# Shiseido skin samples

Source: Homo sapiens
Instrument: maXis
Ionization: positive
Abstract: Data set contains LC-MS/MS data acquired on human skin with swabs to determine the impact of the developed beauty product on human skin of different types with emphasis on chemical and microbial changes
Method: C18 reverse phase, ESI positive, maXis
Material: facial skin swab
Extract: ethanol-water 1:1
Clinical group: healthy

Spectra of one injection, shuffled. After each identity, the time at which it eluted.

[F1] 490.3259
strong (>30%): 490.3229 [C21H48NO11+ (precursor)] 473.2956 [C21H45O11+ (loss of NH3)]
medium (5-30%): 474.3005 133.0880 147.1032 [C7H15O3+] 177.1123 [C8H17O4+] 103.0760 [C5H11O2+]
weak (<5%): 221.1397 [C10H21O5+] 191.1281 [C9H19O4+] 341.2284
Identity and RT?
The ion is C21H48NO11+. (p = 0.95). Observed at 179 s.

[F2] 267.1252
strong (>30%): 249.1131 [C14H17O4+ (loss of H2O)]
medium (5-30%): 250.1145 189.0953
weak (<5%): 249.1574 159.0802 [C11H11O+] 173.0626 265.1407 188.0813 257.0848
Annotation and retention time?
Ion C14H19O5+, likely [M+H]+ of C14H18O5; structure open. (p = 0.93). Observed at 175 s.

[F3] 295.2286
strong (>30%): 277.2148 [C18H29O2+ (loss of H2O)] 295.2270 [C18H31O3+ (precursor)] 278.2204
medium (5-30%): 241.1875 259.2042 [C18H27O+ (loss of 2 H2O)] 179.1456 189.1140 99.0847 269.9332 137.0971 [C9H13O+]
Which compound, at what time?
The ion is C18H31O3+. (p = 0.93). Observed at 250 s.

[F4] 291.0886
strong (>30%): 139.0401 [C7H7O3+] 291.0866 [C15H15O6+ (precursor)] 165.0551 [C9H9O3+] 123.0465
medium (5-30%): 207.0719 147.0427 [C9H7O2+] 271.0638 289.1314 169.0455 250.0790
Identity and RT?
Ion C15H15O6+, likely [M+H]+ of C15H14O6; structure open. (p = 0.90). Observed at 121 s.
Possible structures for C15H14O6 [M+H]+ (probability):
0.10 epicatechin, Oc1cc(O)c2c(c1)OC(c1ccc(O)c(O)c1)C(O)C2
0.05 3`,4,4`,5,7-Pentahydroxyflavan, Oc1cc(O)c2c(c1)OC(c1ccc(O)c(O)c1)CC2O
0.85 not listed

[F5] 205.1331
strong (>30%): 205.1323 [C10H18N2NaO+ (precursor)]
medium (5-30%): 178.1211 [C9H17NNaO+ (loss of HCN)]
weak (<5%): 196.1320 172.9696 170.0185 168.0050 179.1209 96.9977 186.9923 167.0241
What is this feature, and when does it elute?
The ion is C10H18N2NaO+. (p = 0.94). Observed at 195 s.

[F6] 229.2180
strong (>30%): 229.2161 [C14H29O2+ (precursor)]
medium (5-30%): 103.0742 [C5H11O2+] 89.0597 97.0666 [C6H9O+]
weak (<5%): 111.0757 117.0908 [C6H13O2+] 150.1927 83.0905 101.0939 85.1004 [C6H13+]
Identity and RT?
Ion C14H29O2+, likely [M+H]+ of C14H28O2; structure open. Likely class: Fatty Acyls. (p = 0.95). Observed at 419 s.
Possible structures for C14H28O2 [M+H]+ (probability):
0.36 Ethyl dodecanoate, CCCCCCCCCCCC(=O)OCC
0.11 Myristic acid, CCCCCCCCCCCCCC(=O)O
0.05 Methyl tridecanoate, CCCCCCCCCCCCC(=O)OC
0.48 not listed

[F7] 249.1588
strong (>30%): 136.0740
medium (5-30%): 155.9232 230.0576 196.9041 202.0015 154.0865 [C8H12NO2+ (loss of C4H10NNa)] 140.0809 155.0921 209.0308 212.9996
What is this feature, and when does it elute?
The ion is C12H22N2NaO2+. Another ion of the same compound would help confirm this. (p = 0.96). Observed at 80 s.
